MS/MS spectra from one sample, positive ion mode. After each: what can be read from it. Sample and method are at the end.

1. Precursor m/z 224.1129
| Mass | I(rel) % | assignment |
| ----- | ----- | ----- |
| 44.0493 | 22 | C2H6N+ (C6H12O6 lost) |
| 45.0329 | 12 | C2H5O+ (C6H13NO5 lost) |
| 57.0334 | 7 | C3H5O+ (C5H13NO5 lost) |
| 58.0642 | 22 | C3H8N+ (C5H10O6 lost) |
| 61.0262 | 15 |  |
| 62.0594 | 42 | C2H8NO+ (C6H10O5 lost) |
| 69.0328 | 10 | C4H5O+ (C4H13NO5 lost) |
| 74.0591 | 22 | C3H8NO+ (C5H10O5 lost) |
| 85.0277 | 31 | C4H5O2+ (C4H13NO4 lost) |
| 86.0592 | 100 | C4H8NO+ (C4H10O5 lost) |
| 97.0263 | 16 | C5H5O2+ (C3H13NO4 lost) |
| 103.0384 | 8 | C4H7O3+ (C4H11NO3 lost) |
| 104.0702 | 34 | C4H10NO2+ (C4H8O4 lost) |
| 109.0269 | 8 | C6H5O2+ (C2H13NO4 lost) |
| 140.0723 | 14 |  |
| 149.0485 | 9 |  |
| 170.0796 | 9 | C8H12NO3+ (3 H2O lost) |
| 208.0303 | 9 |  |
Which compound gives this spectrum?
Ion C8H18NO6+, likely [M+H]+ of C8H17NO6; structure open. Likely class: Organooxygen compounds. Retention 4.7 min.
Ranked candidates for C8H17NO6 [M+H]+: 0.12 3-(2-hydroxyethylamino)-6-(hydroxymethyl)oxane-2,4,5-triol, OCCNC1C(O)OC(CO)C(O)C1O | 0.11 2-(2-hydroxyethylamino)-6-(hydroxymethyl)oxane-3,4,5-triol, OCCNC1OC(CO)C(O)C(O)C1O | 0.07 O=CC(NCCO)C(O)C(O)C(O)CO (in silico) | 0.05 2-aminoethyl beta-glucoside, NCCOC1OC(CO)C(O)C(O)C1O | 0.03 3-(2-aminoethoxy)-6-(hydroxymethyl)oxane-2,4,5-triol, NCCOC1C(O)OC(CO)C(O)C1O | 0.62 none of these

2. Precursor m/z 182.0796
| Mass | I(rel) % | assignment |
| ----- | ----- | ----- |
| 77.0381 | 8 | C6H5+ phenyl |
| 91.0539 | 100 | C7H7+ benzyl/tropylium |
| 95.0484 | 33 | C6H7O+ (C3H5NO2 lost) |
| 103.0526 | 3 |  |
| 107.0485 | 5 | C7H7O+ hydroxybenzyl |
| 109.0638 | 3 |  |
| 118.0654 | 4 |  |
| 119.0488 | 58 | C8H7O+ (CH5NO2 lost) |
| 123.0441 | 40 | C7H7O2+ (C2H5NO lost) |
| 136.0757 | 41 | C8H10NO+ tyrosine immonium |
| 147.0447 | 5 |  |
Identity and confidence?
C9H11NO3, seen as [M+H]+. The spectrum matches Tyrosine, C(=O)(O)C(N)Cc1ccc(O)cc1 (MSI level 2). Regioisomers cannot be ruled out by MS2. Class: Organic acids and derivatives / Carboxylic acids and derivatives. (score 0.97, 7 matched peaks). Retention 4.7 min.

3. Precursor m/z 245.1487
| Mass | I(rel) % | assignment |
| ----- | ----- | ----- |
| 58.0633 | 7 | C3H8N+ (C8H13NO4 lost) |
| 59.0707 | 1 |  |
| 60.0788 | 6 | C3H10N+ (C8H11NO4 lost) |
| 70.0642 | 37 | C4H8N+ (C7H13NO4 lost) |
| 86.0960 | 1 |  |
| 98.0582 | 2 | C5H8NO+ (C6H13NO3 lost) |
| 100.0744 | 17 | C5H10NO+ (C6H11NO3 lost) |
| 112.0731 | 2 |  |
| 114.0534 | 14 | C5H8NO2+ (C6H13NO2 lost) |
| 116.0690 | 4 | C5H10NO2+ (C6H11NO2 lost) |
| 140.0683 | 9 | C7H10NO2+ (C4H11NO2 lost) |
| 142.0318 | 3 |  |
| 142.0845 | 1 |  |
| 143.0850 | 2 |  |
| 158.0735 | 3 |  |
| 186.0780 | 2 |  |
| 230.1497 | 2 |  |
| 245.1497 | 100 | C11H21N2O4+ (precursor) |
Identity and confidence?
Ion formula C11H21N2O4+; adduct and structure open. Likely class: Carboxylic acids and derivatives. Retention 4.8 min.

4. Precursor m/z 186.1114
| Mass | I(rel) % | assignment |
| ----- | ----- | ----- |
| 67.0527 | 8 | C5H7+ (C4H9NO3 lost) |
| 70.0641 | 14 | C4H8N+ (C5H8O3 lost) |
| 71.0477 | 13 | C4H7O+ (C5H9NO2 lost) |
| 74.0607 | 6 | C3H8NO+ (C6H8O2 lost) |
| 84.0797 | 4 | C5H10N+ (C4H6O3 lost) |
| 94.0637 | 10 | C6H8N+ (C3H8O3 lost) |
| 95.0501 | 12 | C6H7O+ (C3H9NO2 lost) |
| 99.0429 | 46 | C5H7O2+ (C4H9NO lost) |
| 109.0623 | 4 |  |
| 110.0649 | 6 |  |
| 122.0573 | 6 |  |
| 122.0965 | 100 | C8H12N+ (CH2O2 + H2O lost) |
| 126.0908 | 42 | C7H12NO+ (C2H4O2 lost) |
| 140.0686 | 12 | C7H10NO2+ (C2H6O lost) |
| 140.1055 | 6 | C8H14NO+ (CH2O2 lost) |
| 150.0885 | 4 |  |
| 168.1007 | 91 | C9H14NO2+ (H2O lost) |
| 186.1116 | 36 | C9H16NO3+ (precursor) |
Identity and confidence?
Ion formula C9H16NO3+; adduct and structure open. Retention 5.1 min.

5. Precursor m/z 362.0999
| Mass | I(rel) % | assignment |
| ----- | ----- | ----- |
| 73.0263 | 10 | C3H5O2+ |
| 85.0293 | 14 | C4H5O2+ |
| 87.0301 | 6 |  |
| 112.1091 | 11 |  |
| 132.0842 | 12 |  |
| 154.0419 | 40 | C8H9ClN+ |
| 166.0317 | 8 |  |
| 173.1258 | 5 |  |
| 196.0506 | 51 | C10H11ClNO+ (C5H10O6 lost) |
| 200.0447 | 34 | C9H11ClNO2+ (C6H10O5 lost) |
| 232.0468 | 6 | C8H10NO7+ (C7H11Cl lost) |
| 280.0686 | 5 |  |
| 280.0961 | 17 | C11H19ClNO5+ (C4H2O2 lost) |
| 298.0843 | 70 | C14H17ClNO4+ (CH2O2 + H2O lost) |
| 299.1323 | 14 |  |
| 326.0792 | 100 | C15H17ClNO5+ (2 H2O lost) |
| 344.0779 | 19 |  |
| 344.0948 | 30 |  |
Annotation?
Ion C15H21ClNO7+, likely [M+H]+ of C15H20ClNO7; structure open. Retention 5.1 min.
Ranked candidates for C15H20ClNO7 [M+H]+: 0.06 O=C(O)C(Cc1ccc(Cl)cc1)NCC1(O)OC(CO)C(O)C1O (in silico) | 0.04 O=C(O)C(Cc1ccc(Cl)cc1)NCC1(O)OCC(O)C(O)C1O (in silico) | 0.90 none of these

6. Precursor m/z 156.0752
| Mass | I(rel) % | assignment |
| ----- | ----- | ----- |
| 58.0645 | 17 | C3H8N+ (C3H2N2O2 lost) |
| 70.0262 | 9 |  |
| 81.0473 | 30 |  |
| 81.0660 | 15 |  |
| 83.0529 | 30 |  |
| 83.0603 | 100 | C4H7N2+ (C2H3NO2 lost) |
| 84.0795 | 45 | C5H10N+ (CN2O2 lost) |
| 86.0586 | 61 | C4H8NO+ (C2H2N2O lost) |
| 110.0376 | 12 |  |
| 110.0698 | 46 | C5H8N3+ (CH2O2 lost) |
| 112.0912 | 35 |  |
Identity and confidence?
Ion C6H10N3O2+, likely [M+H]+ of C6H9N3O2; structure open. Retention 5.1 min.
Ranked candidates for C6H9N3O2 [M+H]+: 0.30 histidine, NC(Cc1c[nH]cn1)C(=O)O | 0.70 none of these

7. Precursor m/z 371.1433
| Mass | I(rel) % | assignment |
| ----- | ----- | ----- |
| 85.0297 | 13 | C4H5O2+ |
| 94.0650 | 48 | C6H8N+ |
| 111.0428 | 12 | C6H7O2+ |
| 118.0647 | 16 | C8H8N+ |
| 120.0443 | 43 | C7H6NO+ |
| 129.0573 | 11 |  |
| 136.0757 | 86 | C8H10NO+ |
| 146.0580 | 42 | C9H8NO+ |
| 150.0530 | 12 | C8H8NO2+ |
| 160.0746 | 21 | C10H10NO+ |
| 163.0844 | 15 | C9H11N2O+ |
| 172.0657 | 19 |  |
| 176.8731 | 14 |  |
| 190.0469 | 13 |  |
| 192.0660 | 100 | C10H10NO3+ (C6H13NO5 lost) |
| 209.0920 | 39 | C10H13N2O3+ (C6H10O5 lost) |
| 250.0209 | 58 |  |
| 251.0327 | 27 |  |
What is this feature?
Ion C16H23N2O8+, likely [M+H]+ of C16H22N2O8; structure open. Likely class: Organooxygen compounds. Retention 5.0 min.
Ranked candidates for C16H22N2O8 [M+H]+: 0.19 NC(CC(=O)c1ccccc1NC1OC(CO)C(O)C(O)C1O)C(=O)O | 0.09 Nc1ccccc1C(=O)CC(NC1OC(CO)C(O)C(O)C1O)C(=O)O (in silico) | 0.03 Nc1ccccc1C(=O)CC(NCC(=O)C(O)C(O)C(O)CO)C(=O)O (in silico) | 0.69 none of these

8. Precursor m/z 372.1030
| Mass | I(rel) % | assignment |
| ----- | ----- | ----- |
| 103.0396 | 8 | C4H7O3+ |
| 132.0810 | 11 | C9H10N+ |
| 143.0306 | 9 | C4H8NaO4+ |
| 144.0869 | 7 |  |
| 146.0665 | 13 |  |
| 168.0751 | 7 |  |
| 170.0580 | 12 |  |
| 188.0702 | 100 | C11H10NO2+ (C6H9NaO5 lost) |
| 191.9794 | 8 |  |
| 195.0820 | 11 |  |
| 205.0993 | 14 |  |
| 229.1486 | 9 |  |
| 230.0799 | 27 |  |
| 252.0648 | 87 |  |
| 254.0816 | 9 | C15H12NO3+ (C2H7NaO4 lost) |
| 258.1184 | 15 |  |
| 292.1212 | 16 |  |
| 332.1093 | 16 |  |
Best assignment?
Ion formula C17H19NNaO7+; adduct and structure open. Another ion of the same compound would help confirm this. Retention 4.8 min.

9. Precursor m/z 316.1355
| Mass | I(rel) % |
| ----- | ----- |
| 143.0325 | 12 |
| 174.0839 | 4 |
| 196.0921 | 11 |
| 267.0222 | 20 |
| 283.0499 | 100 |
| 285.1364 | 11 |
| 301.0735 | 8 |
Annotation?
No confident match or formula. Retention 5.1 min.

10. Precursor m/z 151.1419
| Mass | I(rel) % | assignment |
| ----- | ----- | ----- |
| 58.0642 | 55 | C3H8N+ (C3H11NO2 lost) |
| 59.0721 | 50 |  |
| 70.0637 | 3 |  |
| 76.0749 | 100 | C3H10NO+ (C3H9NO lost) |
What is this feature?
Ion formula C6H19N2O2+; adduct and structure open. Likely class: Organonitrogen compounds. Retention 5.2 min.

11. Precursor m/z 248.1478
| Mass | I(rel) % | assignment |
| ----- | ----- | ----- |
| 43.0188 | 2 |  |
| 59.0496 | 3 |  |
| 60.0808 | 4 |  |
| 68.0476 | 2 |  |
| 70.0627 | 2 |  |
| 85.0278 | 100 | C4H5O2+ (C7H17NO3 lost) |
| 86.0605 | 16 | C4H8NO+ (C7H14O4 lost) |
| 86.0962 | 7 | C5H12N+ (C6H10O5 lost) |
| 87.0432 | 9 | C4H7O2+ (C7H15NO3 lost) |
| 103.0359 | 20 |  |
| 118.0873 | 11 | C5H12NO2+ (C6H10O3 lost) |
| 122.0596 | 3 |  |
| 128.0691 | 5 | C6H10NO2+ (C5H12O3 lost) |
| 130.0475 | 3 |  |
| 130.0920 | 4 |  |
| 230.1332 | 7 |  |
Which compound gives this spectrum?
acylcarnitine; CAR 4:0;O; C11H21NO5; [M+H]+. Retention 5.0 min.

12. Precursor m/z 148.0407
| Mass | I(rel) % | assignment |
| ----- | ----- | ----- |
| 46.9939 | 17 | CH3S+ (C4H7NO2 lost) |
| 58.0640 | 14 | C3H8N+ (C2H2O2S lost) |
| 70.0640 | 3 |  |
| 74.0050 | 100 | C2H4NS+ (C3H6O2 lost) |
| 88.0201 | 17 | C3H6NS+ (C2H4O2 lost) |
| 101.9989 | 11 | C3H4NOS+ (C2H6O lost) |
| 120.0093 | 6 | C3H6NO2S+ (C2H4 lost) |
Best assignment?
Ion C5H10NO2S+, likely [M+H]+ of C5H9NO2S; structure open. Likely class: Carboxylic acids and derivatives. Retention 5.2 min.

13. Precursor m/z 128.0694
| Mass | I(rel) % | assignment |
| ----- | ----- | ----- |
| 41.0372 | 7 | C3H5+ (C3H5NO2 lost) |
| 43.0280 | 7 |  |
| 54.0334 | 9 | C3H4N+ (C3H6O2 lost) |
| 55.0532 | 90 | C4H7+ (C2H3NO2 lost) |
| 56.0483 | 5 | C3H6N+ (C3H4O2 lost) |
| 58.0650 | 20 | C3H8N+ (C3H2O2 lost) |
| 59.0727 | 3 |  |
| 69.0311 | 4 |  |
| 69.0507 | 4 |  |
| 72.0777 | 6 |  |
| 81.0457 | 5 |  |
| 82.0483 | 20 |  |
| 82.0647 | 100 | C5H8N+ (CH2O2 lost) |
| 84.0555 | 8 |  |
| 84.0795 | 5 | C5H10N+ (CO2 lost) |
| 86.0585 | 22 | C4H8NO+ (C2H2O lost) |
| 86.0798 | 6 |  |
| 118.0874 | 5 |  |
Annotation?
Ion formula C6H10NO2+; adduct and structure open. Retention 5.1 min.

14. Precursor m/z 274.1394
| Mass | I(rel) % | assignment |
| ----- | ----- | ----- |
| 68.0484 | 3 |  |
| 81.0322 | 5 | C5H5O+ (C6H15N3O4 lost) |
| 83.0596 | 33 | C4H7N2+ (C7H13NO5 lost) |
| 95.0595 | 79 | C5H7N2+ (C6H13NO5 lost) |
| 96.0438 | 3 |  |
| 109.0638 | 5 | C7H9O+ (C4H11N3O4 lost) |
| 110.0694 | 3 |  |
| 111.0537 | 5 | C5H7N2O+ (C6H13NO4 lost) |
| 112.0861 | 31 | C5H10N3+ (C6H10O5 lost) |
| 124.0858 | 3 |  |
| 127.0373 | 3 |  |
| 136.0870 | 4 | C7H10N3+ (C4H10O5 lost) |
| 154.0972 | 100 | C7H12N3O+ (C4H8O4 lost) |
| 190.0971 | 24 | C10H12N3O+ (CH8O4 lost) |
| 202.0980 | 5 | C11H12N3O+ (H8O4 lost) |
| 209.0941 | 3 |  |
| 220.1080 | 6 | C11H14N3O2+ (3 H2O lost) |
| 238.1192 | 25 | C11H16N3O3+ (2 H2O lost) |
What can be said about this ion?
Ion C11H20N3O5+, likely [M+H]+ of C11H19N3O5; structure open. Retention 5.0 min.

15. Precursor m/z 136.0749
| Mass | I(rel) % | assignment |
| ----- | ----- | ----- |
| 51.0214 | 2 |  |
| 65.0384 | 18 | C5H5+ (C3H5NO lost) |
| 77.0407 | 5 |  |
| 91.0535 | 100 | C7H7+ (CH3NO lost) |
| 93.0429 | 3 |  |
| 107.0489 | 17 | C7H7O+ (CH3N lost) |
| 107.0610 | 8 |  |
| 109.0052 | 14 |  |
Which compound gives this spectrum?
Ion formula C8H10NO+; adduct and structure open. May be an in-source fragment. Retention 4.7 min.

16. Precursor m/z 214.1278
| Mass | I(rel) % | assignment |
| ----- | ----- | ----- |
| 56.0488 | 2 |  |
| 60.0535 | 3 |  |
| 70.0640 | 90 | C4H8N+ (C4H8N4O2 lost) |
| 72.0797 | 3 |  |
| 82.0636 | 4 |  |
| 83.0591 | 2 |  |
| 84.0794 | 100 | C5H10N+ (C3H6N4O2 lost) |
| 95.0586 | 4 |  |
| 97.0741 | 3 |  |
| 100.0737 | 8 |  |
| 109.0749 | 12 | C6H9N2+ (C2H7N3O2 lost) |
| 114.1011 | 4 | C5H12N3+ (C3H4N2O2 lost) |
| 128.0683 | 11 |  |
| 130.0975 | 3 |  |
What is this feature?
Ion C8H16N5O2+, likely [M+H]+ of C8H15N5O2; structure open. Likely class: Carboxylic acids and derivatives. Retention 5.2 min.

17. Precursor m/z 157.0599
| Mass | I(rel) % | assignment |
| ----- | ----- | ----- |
| 42.0325 | 12 | C2H4N+ (C4H5NO3 lost) |
| 56.0478 | 10 | C3H6N+ (C3H3NO3 lost) |
| 58.0602 | 5 |  |
| 59.0644 | 10 |  |
| 67.0529 | 3 |  |
| 68.0477 | 8 | C4H6N+ (C2H3NO3 lost) |
| 70.0278 | 16 | C3H4NO+ (C3H5NO2 lost) |
| 70.0647 | 100 | C4H8N+ (C2HNO3 lost) |
| 82.0630 | 6 | C5H8N+ (CHNO3 lost) |
| 83.0567 | 4 |  |
| 84.0796 | 80 |  |
| 97.0435 | 8 |  |
| 97.0628 | 5 |  |
| 111.0560 | 11 | C5H7N2O+ (CH2O2 lost) |
| 111.0893 | 32 |  |
Which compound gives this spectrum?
Ion C6H9N2O3+, likely [M+H]+ of C6H8N2O3; structure open. Retention 5.1 min.

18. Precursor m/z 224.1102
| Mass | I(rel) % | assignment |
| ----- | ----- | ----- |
| 44.0480 | 18 | C2H6N+ (C6H12O6 lost) |
| 56.0486 | 17 | C3H6N+ (C5H12O6 lost) |
| 58.0645 | 14 | C3H8N+ (C5H10O6 lost) |
| 62.0593 | 20 | C2H8NO+ (C6H10O5 lost) |
| 74.0586 | 100 | C3H8NO+ (C5H10O5 lost) |
| 85.0260 | 18 |  |
| 86.0598 | 89 | C4H8NO+ (C4H10O5 lost) |
| 97.0271 | 39 | C5H5O2+ (C3H13NO4 lost) |
| 116.0708 | 12 | C5H10NO2+ (C3H8O4 lost) |
| 126.0531 | 15 | C6H8NO2+ (C2H10O4 lost) |
| 128.0696 | 17 | C6H10NO2+ (C2H8O4 lost) |
| 132.0731 | 12 |  |
| 140.0737 | 18 |  |
| 143.0576 | 14 |  |
| 158.0805 | 22 | C7H12NO3+ (CH6O3 lost) |
| 170.0798 | 14 | C8H12NO3+ (3 H2O lost) |
| 188.0895 | 59 | C8H14NO4+ (2 H2O lost) |
| 206.0996 | 40 | C8H16NO5+ (H2O lost) |
Best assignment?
Ion C8H18NO6+, likely [M+H]+ of C8H17NO6; structure open. Likely class: Organooxygen compounds. Retention 5.2 min.

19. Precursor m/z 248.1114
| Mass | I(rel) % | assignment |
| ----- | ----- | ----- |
| 58.0639 | 3 |  |
| 68.0483 | 21 | C4H6N+ (C6H12O6 lost) |
| 69.0327 | 5 | C4H5O+ (C6H13NO5 lost) |
| 81.0332 | 2 |  |
| 85.0277 | 14 | C4H5O2+ (C6H13NO4 lost) |
| 86.0594 | 100 | C4H8NO+ (C6H10O5 lost) |
| 97.0281 | 4 |  |
Which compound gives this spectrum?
Ion C10H18NO6+, likely [M+H]+ of C10H17NO6; structure open. Retention 5.2 min.
Ranked candidates for C10H17NO6 [M+H]+: 0.26 Linamarin, CC(C)(C#N)OC1OC(CO)C(O)C(O)C1O | 0.03 N#CCCCOC1(CO)OCC(O)C(O)C1O | 0.71 none of these

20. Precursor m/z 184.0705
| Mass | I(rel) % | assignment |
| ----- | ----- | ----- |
| 82.0515 | 2 |  |
| 83.0597 | 20 | C4H7N2+ (C3H3NO3 lost) |
| 93.0444 | 14 | C5H5N2+ (C2H5NO3 lost) |
| 95.0591 | 11 | C5H7N2+ (C2H3NO3 lost) |
| 110.0705 | 100 | C5H8N3+ (C2H2O3 lost) |
| 156.0761 | 2 |  |
Annotation?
Ion formula C7H10N3O3+; adduct and structure open. Likely class: Carboxylic acids and derivatives. Retention 5.0 min.

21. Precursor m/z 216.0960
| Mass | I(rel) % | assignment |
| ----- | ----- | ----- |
| 44.0492 | 4 | C2H6N+ (C6H8N2O4 lost) |
| 56.0496 | 3 |  |
| 71.0593 | 8 | C3H7N2+ (C5H7NO4 lost) |
| 74.0592 | 19 | C3H8NO+ (C5H6N2O3 lost) |
| 82.0663 | 2 |  |
| 86.0595 | 3 |  |
| 87.0539 | 10 | C3H7N2O+ (C5H7NO3 lost) |
| 99.0530 | 3 |  |
| 109.0393 | 5 | C5H5N2O+ (C3H9NO3 lost) |
| 124.0848 | 4 |  |
| 126.0625 | 3 |  |
| 127.0718 | 19 |  |
| 140.0803 | 100 | C6H10N3O+ (C2H4O3 lost) |
| 170.0945 | 7 |  |
| 171.0665 | 3 |  |
| 186.0856 | 60 | C7H12N3O3+ (CH2O lost) |
| 198.0900 | 3 |  |
| 216.0986 | 12 | C8H14N3O4+ (precursor) |
What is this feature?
Ion formula C8H14N3O4+; adduct and structure open. Likely class: Carboxylic acids and derivatives. Retention 5.2 min.

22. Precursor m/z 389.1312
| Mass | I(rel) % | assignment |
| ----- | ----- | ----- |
| 96.0036 | 8 | C2H3NNaO2+ |
| 129.0502 | 3 |  |
| 130.0575 | 11 |  |
| 138.0129 | 5 |  |
| 143.0317 | 17 |  |
| 167.9899 | 5 | C4H3NNaO5+ |
| 182.0624 | 4 |  |
| 196.0703 | 16 |  |
| 201.0591 | 6 |  |
| 210.0532 | 4 |  |
| 228.0154 | 11 | C8H6NO7+ (C9H16NNa lost) |
| 234.0458 | 5 |  |
| 268.0339 | 7 |  |
| 269.0365 | 6 |  |
| 269.0889 | 100 |  |
| 327.1299 | 5 | C16H20N2NaO4+ (CH2O3 lost) |
| 345.1486 | 5 |  |
| 371.1124 | 7 |  |
What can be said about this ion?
Ion C17H22N2NaO7+, likely [M+Na]+ of C17H22N2O7; structure open. Retention 4.8 min.
Ranked candidates for C17H22N2O7 [M+Na]+: 0.22 O=C(O)C1Cc2c([nH]c3ccccc23)C(C(O)C(O)C(O)C(O)CO)N1 | 0.14 O=CC(NC(Cc1c[nH]c2ccccc12)C(=O)O)C(O)C(O)C(O)CO (in silico) | 0.07 Tryptophan 2-C-mannoside, NC(Cc1c(C2OC(CO)C(O)C(O)C2O)[nH]c2ccccc12)C(=O)O | 0.57 none of these

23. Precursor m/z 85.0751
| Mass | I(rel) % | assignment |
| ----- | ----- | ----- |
| 41.0398 | 37 | C3H5+ (CH4N2 lost) |
| 43.0305 | 5 |  |
| 44.0509 | 23 | C2H6N+ (C2H3N lost) |
| 68.0498 | 40 | C4H6N+ (NH3 lost) |
| 85.0776 | 100 | C4H9N2+ (precursor) |
What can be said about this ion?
Ion formula C4H9N2+; adduct and structure open. May be an in-source fragment. Retention 5.0 min.

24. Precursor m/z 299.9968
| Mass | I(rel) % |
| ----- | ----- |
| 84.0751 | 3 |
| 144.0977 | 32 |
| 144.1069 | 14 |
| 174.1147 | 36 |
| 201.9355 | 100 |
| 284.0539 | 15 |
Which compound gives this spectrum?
No confident match or formula. Retention 4.7 min.

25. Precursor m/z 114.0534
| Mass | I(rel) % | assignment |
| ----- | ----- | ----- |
| 41.0388 | 55 | C3H5+ (C2H3NO2 lost) |
| 42.0349 | 10 | C2H4N+ (C3H4O2 lost) |
| 43.0280 | 5 |  |
| 44.0498 | 16 | C2H6N+ (C3H2O2 lost) |
| 68.0486 | 100 | C4H6N+ (CH2O2 lost) |
| 69.0539 | 3 |  |
| 70.0316 | 13 |  |
| 70.0658 | 31 | C4H8N+ (CO2 lost) |
| 79.0527 | 10 |  |
What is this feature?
Ion formula C5H8NO2+; adduct and structure open. May be an in-source fragment. Retention 5.2 min.

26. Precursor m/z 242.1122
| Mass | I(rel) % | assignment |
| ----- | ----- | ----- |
| 71.0641 | 6 |  |
| 82.0643 | 6 | C5H8N+ (C5H8N2O4 lost) |
| 83.0587 | 6 | C4H7N2+ (C6H9NO4 lost) |
| 95.0591 | 7 | C5H7N2+ (C5H9NO4 lost) |
| 96.0686 | 31 |  |
| 97.0750 | 3 |  |
| 97.0837 | 4 |  |
| 98.9736 | 4 |  |
| 100.0746 | 6 | C5H10NO+ (C5H6N2O3 lost) |
| 109.0748 | 100 | C6H9N2+ (C4H7NO4 lost) |
| 124.0874 | 9 | C6H10N3+ (C4H6O4 lost) |
| 126.1098 | 5 |  |
| 135.0531 | 3 |  |
| 150.0995 | 21 |  |
| 153.0638 | 23 | C7H9N2O2+ (C3H7NO2 lost) |
| 170.0887 | 12 |  |
| 198.1237 | 8 | C9H16N3O2+ (CO2 lost) |
| 206.1178 | 6 |  |
Identity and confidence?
Ion C10H16N3O4+, likely [M+H]+ of C10H15N3O4; structure open. Likely class: Carboxylic acids and derivatives. Retention 5.1 min.
Ranked candidates for C10H15N3O4 [M+H]+: 0.14 CC(NC(Cc1cncn1C)C(=O)O)C(=O)O | 0.11 Cn1cncc1CC(NC(=O)CCO)C(=O)O (in silico) | 0.06 CC(O)C(=O)NC(Cc1cncn1C)C(=O)O (in silico) | 0.69 none of these

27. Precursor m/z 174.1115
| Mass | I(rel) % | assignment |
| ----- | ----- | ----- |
| 41.0379 | 10 | C3H5+ (C5H11NO3 lost) |
| 46.0630 | 15 | C2H8N+ (C6H8O3 lost) |
| 58.0629 | 5 |  |
| 60.0549 | 22 |  |
| 68.0489 | 35 | C4H6N+ (C4H10O3 lost) |
| 69.0334 | 25 | C4H5O+ (C4H11NO2 lost) |
| 70.0640 | 92 | C4H8N+ (C4H8O3 lost) |
| 71.0507 | 35 | C4H7O+ (C4H9NO2 lost) |
| 71.0672 | 10 |  |
| 84.0800 | 7 | C5H10N+ (C3H6O3 lost) |
| 86.0611 | 21 | C4H8NO+ (C4H8O2 lost) |
| 87.0427 | 33 | C4H7O2+ (C4H9NO lost) |
| 96.0446 | 85 | C5H6NO+ (C3H10O2 lost) |
| 111.0537 | 18 |  |
| 114.0551 | 100 | C5H8NO2+ (C3H8O lost) |
| 115.0354 | 9 |  |
| 128.1087 | 32 |  |
| 146.0888 | 8 |  |
What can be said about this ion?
Ion C8H16NO3+, likely [M+H]+ of C8H15NO3; structure open. Retention 5.0 min.

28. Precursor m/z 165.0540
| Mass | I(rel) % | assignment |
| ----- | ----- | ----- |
| 51.0240 | 7 | C4H3+ (C5H6O3 lost) |
| 65.0368 | 5 | C5H5+ (C4H4O3 lost) |
| 67.0546 | 5 | C5H7+ (C4H2O3 lost) |
| 77.0379 | 44 | C6H5+ (C3H4O3 lost) |
| 82.9967 | 56 |  |
| 91.0537 | 59 | C7H7+ (C2H2O3 lost) |
| 95.0477 | 100 | C6H7O+ (C3H2O2 lost) |
| 101.0067 | 18 |  |
| 111.0025 | 39 |  |
| 119.0490 | 44 | C8H7O+ (CH2O2 lost) |
| 120.0432 | 16 |  |
| 123.0423 | 36 | C7H7O2+ (C2H2O lost) |
| 148.0387 | 10 |  |
What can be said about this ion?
Ion formula C9H9O3+; adduct and structure open. Retention 4.7 min.

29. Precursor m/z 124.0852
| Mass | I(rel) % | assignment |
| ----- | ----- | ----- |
| 41.0368 | 2 |  |
| 42.0336 | 4 | C2H4N+ (C4H6N2 lost) |
| 54.0368 | 5 |  |
| 56.0481 | 11 | C3H6N+ (C3H4N2 lost) |
| 67.0397 | 3 |  |
| 68.0471 | 40 |  |
| 70.0663 | 3 |  |
| 78.0368 | 5 |  |
| 80.0494 | 6 | C5H6N+ (CH4N2 lost) |
| 81.0450 | 10 | C4H5N2+ (C2H5N lost) |
| 82.0513 | 32 |  |
| 83.0605 | 11 | C4H7N2+ (C2H3N lost) |
| 95.0592 | 100 | C5H7N2+ (CH3N lost) |
| 97.0739 | 10 | C5H9N2+ (HCN lost) |
| 101.0033 | 3 |  |
| 107.0584 | 17 | C6H7N2+ (NH3 lost) |
| 109.0648 | 6 |  |
| 124.0848 | 5 | C6H10N3+ (precursor) |
What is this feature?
Ion formula C6H10N3+; adduct and structure open. Retention 5.2 min.

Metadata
Study design: Metabolites in vinegar were profiled by UPLC-QTOF-MS.
Preparation in this study: UPLC-QTOF-MS of vinegar, positive mode.
Run type: pooled QC
Method: positive mode UPLC-QTOF
Data set: Analysis of metabolites in vinegar using UPLC-Qtof-MS
